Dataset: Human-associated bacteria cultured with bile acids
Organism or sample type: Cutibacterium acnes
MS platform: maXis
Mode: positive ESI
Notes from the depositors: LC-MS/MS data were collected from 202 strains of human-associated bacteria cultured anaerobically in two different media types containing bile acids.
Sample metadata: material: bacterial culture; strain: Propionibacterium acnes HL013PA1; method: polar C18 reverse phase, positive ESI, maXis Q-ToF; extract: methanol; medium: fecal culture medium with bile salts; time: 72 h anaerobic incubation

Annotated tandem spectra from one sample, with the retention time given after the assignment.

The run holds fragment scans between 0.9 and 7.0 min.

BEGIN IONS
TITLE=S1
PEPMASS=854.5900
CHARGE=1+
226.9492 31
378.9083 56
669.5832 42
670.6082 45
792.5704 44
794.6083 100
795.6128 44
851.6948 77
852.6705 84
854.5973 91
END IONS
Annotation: Lipid: PS 41:4 (C47H84NO10P, [M+H]+). Only the total of carbons and double bonds is known. Eluted at 6.5 min.
Annotated peaks: m/z 854.5973 C47H85NO10P+ precursor; m/z 669.5832 C44H77O4+

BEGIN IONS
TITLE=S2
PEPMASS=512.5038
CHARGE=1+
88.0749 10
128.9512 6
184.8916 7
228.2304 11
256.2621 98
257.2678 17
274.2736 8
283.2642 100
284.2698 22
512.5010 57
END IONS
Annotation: The ion is C32H66NO3+. Confidence 0.99. Eluted at 6.7 min.
Annotated peaks: m/z 512.5010 C32H66NO3+ precursor; m/z 283.2642 C18H35O2+; m/z 274.2736 C16H36NO2+; m/z 256.2621 C16H34NO+; m/z 88.0749 C4H10NO+

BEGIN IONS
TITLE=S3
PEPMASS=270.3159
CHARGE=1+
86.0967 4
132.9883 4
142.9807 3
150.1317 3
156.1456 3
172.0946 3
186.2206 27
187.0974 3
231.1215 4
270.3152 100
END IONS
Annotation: The ion is C18H40N+. Confidence 0.96. Eluted at 7.0 min.
Annotated peaks: m/z 270.3152 C18H40N+ precursor; m/z 186.2206 C12H28N+ loss of C6H12; m/z 86.0967 C5H12N+

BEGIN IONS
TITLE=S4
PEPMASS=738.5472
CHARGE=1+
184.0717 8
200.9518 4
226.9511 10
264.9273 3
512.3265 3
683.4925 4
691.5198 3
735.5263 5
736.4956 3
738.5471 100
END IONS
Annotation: ether phosphatidylcholine; PC O-34:5; C42H76NO7P; [M+H]+. Sum composition; the individual chains are not resolved. Eluted at 7.0 min.
Annotated peaks: m/z 738.5471 C42H77NO7P+ precursor; m/z 512.3265 C28H49O6P+•

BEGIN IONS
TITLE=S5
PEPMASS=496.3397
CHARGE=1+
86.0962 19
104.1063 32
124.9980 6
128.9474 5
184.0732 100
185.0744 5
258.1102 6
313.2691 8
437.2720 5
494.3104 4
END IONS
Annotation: Fragments are those of a lysophosphatidylcholine. Mass fits LPC 16:0, C24H50NO7P, as [M+H]+. Eluted at 6.2 min.
Annotated peaks: m/z 258.1102 C8H21NO6P+; m/z 184.0732 C5H15NO4P+; m/z 104.1063 C5H14NO+; m/z 86.0962 C5H12N+
